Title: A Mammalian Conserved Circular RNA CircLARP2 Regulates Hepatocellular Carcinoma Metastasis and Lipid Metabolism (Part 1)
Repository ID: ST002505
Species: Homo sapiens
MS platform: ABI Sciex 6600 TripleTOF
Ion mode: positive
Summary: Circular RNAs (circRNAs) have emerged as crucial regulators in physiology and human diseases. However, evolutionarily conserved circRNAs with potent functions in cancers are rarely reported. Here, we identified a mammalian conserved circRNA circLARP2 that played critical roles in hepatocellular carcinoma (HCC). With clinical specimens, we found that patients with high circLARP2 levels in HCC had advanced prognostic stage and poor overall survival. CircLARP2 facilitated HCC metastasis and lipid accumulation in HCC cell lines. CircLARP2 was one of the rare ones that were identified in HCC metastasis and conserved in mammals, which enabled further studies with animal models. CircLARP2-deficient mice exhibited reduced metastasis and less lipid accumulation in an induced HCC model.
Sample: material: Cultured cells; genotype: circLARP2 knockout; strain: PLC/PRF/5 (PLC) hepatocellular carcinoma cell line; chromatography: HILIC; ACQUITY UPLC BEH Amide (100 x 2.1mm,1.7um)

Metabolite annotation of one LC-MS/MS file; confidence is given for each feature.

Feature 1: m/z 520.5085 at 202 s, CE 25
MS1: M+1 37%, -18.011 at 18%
81.070,54 (C6H9+)
83.086,63 (C6H11+)
89.060,38
90.977,42
93.070,46 (C7H9+)
95.086,55 (C7H11+)
97.102,54 (C7H13+)
121.101,54 (C9H13+)
133.086,50
135.116,38
252.268,71 (C17H34N+)
264.268,715 (C18H34N+)
280.263,293 (C18H34NO+)
282.279,90 (C18H36NO+)
309.278,83
502.497,999 (C34H64NO+ (loss of H2O))
520.508,880 (precursor)
Result: [M+H-H2O]+ of Cer 18:1;O2/16:0, C34H67NO3 (rule-based lipid annotation).

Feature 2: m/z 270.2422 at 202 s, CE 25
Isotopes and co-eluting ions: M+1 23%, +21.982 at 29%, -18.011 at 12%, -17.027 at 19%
81.070,303 (C6H9+ (loss of C10H23NO2))
83.086,238 (C6H11+ (loss of C10H21NO2))
95.086,461 (C7H11+ (loss of C9H21NO2))
97.101,238 (C7H13+ (loss of C9H19NO2))
109.101,396 (C8H13+ (loss of C8H19NO2))
111.117,138 (C8H15+ (loss of C8H17NO2))
119.086,161 (C9H11+ (loss of C7H21NO2))
133.101,168 (C10H13+ (loss of C6H19NO2))
151.148,184 (C11H19+ (loss of C5H13NO2))
175.148,999 (C13H19+ (loss of C3H13NO2))
193.159,815 (C13H21O+ (loss of C3H11NO))
211.169,366 (C13H23O2+ (loss of C3H9N))
228.195,879 (C13H26NO2+ (loss of C3H6))
229.180,154
234.193,192
242.248,138 (C15H32NO+ (loss of CO))
252.204,766
270.244,663 (precursor)
Result: Ion formula C16H32NO2+; adduct and structure open.

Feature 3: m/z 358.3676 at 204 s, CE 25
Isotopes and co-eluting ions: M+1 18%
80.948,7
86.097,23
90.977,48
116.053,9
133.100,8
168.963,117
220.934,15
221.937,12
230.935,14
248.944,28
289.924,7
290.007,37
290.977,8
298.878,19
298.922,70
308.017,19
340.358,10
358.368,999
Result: Unknown.

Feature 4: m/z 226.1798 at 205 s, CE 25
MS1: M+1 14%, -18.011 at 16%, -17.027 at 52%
81.070,333 (C6H9+ (loss of C7H15NO2))
90.977,608
93.070,126 (C7H9+ (loss of C6H15NO2))
95.086,351 (C7H11+ (loss of C6H13NO2))
107.086,299 (C8H11+ (loss of C5H13NO2))
121.101,120 (C9H13+ (loss of C4H11NO2))
131.085,175 (C10H11+ (loss of C3H13NO2))
147.117,95 (C11H15+ (loss of C2H9NO2))
149.132,135 (C11H17+ (loss of C2H7NO2))
158.964,102
161.969,149
163.148,303 (C12H19+ (loss of CH5NO2))
173.132,714 (C13H17+ (loss of 2 H2O + NH3))
180.174,263 (C12H22N+ (loss of CH2O2))
191.143,220 (C13H19O+ (loss of H2O + NH3))
208.169,95 (C13H22NO+ (loss of H2O))
209.153,261 (C13H21O2+ (loss of NH3))
226.180,999 (precursor)
Result: Ion formula C13H24NO2+; adduct and structure open.

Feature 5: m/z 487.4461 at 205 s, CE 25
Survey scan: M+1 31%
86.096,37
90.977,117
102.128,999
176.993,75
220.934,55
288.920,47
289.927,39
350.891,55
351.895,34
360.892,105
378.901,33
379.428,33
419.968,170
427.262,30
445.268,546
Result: No confident match or formula.

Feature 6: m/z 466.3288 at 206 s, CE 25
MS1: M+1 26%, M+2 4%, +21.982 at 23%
155.010,31
294.315,999 (C20H40N+ (loss of C3H9O6P))
312.326,534 (C20H42NO+ (loss of C3H7O5P))
392.292,96 (C20H43NO4P+ (loss of C3H6O2))
448.318,346 (C23H47NO5P+ (loss of H2O))
466.328,505 (precursor)
Result: Likely formula C23H48NO6P ([M+H]+, ion C23H49NO6P+).

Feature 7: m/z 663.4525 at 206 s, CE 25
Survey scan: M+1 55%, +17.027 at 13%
439.202,197 (C26H32O4P+)
495.265,999 (C30H40O4P+ (loss of C12H24))
551.327,777 (C34H48O4P+ (loss of C8H16))
607.390,484 (C38H56O4P+ (loss of C4H8))
663.453,130 (precursor)
Result: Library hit: Tris(2,4-di-tert-butylphenyl)phosphate; C42H63O4P; [M+H]+; CC(C)(C)c1ccc(OP(=O)(Oc2ccc(C(C)(C)C)cc2C(C)(C)C)Oc2ccc(C(C)(C)C)cc2C(C)(C)C)c(C(C)(C)C)c1. No standard was run, so an isomer is possible.

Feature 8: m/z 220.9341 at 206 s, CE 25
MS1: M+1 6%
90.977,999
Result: Not annotated.
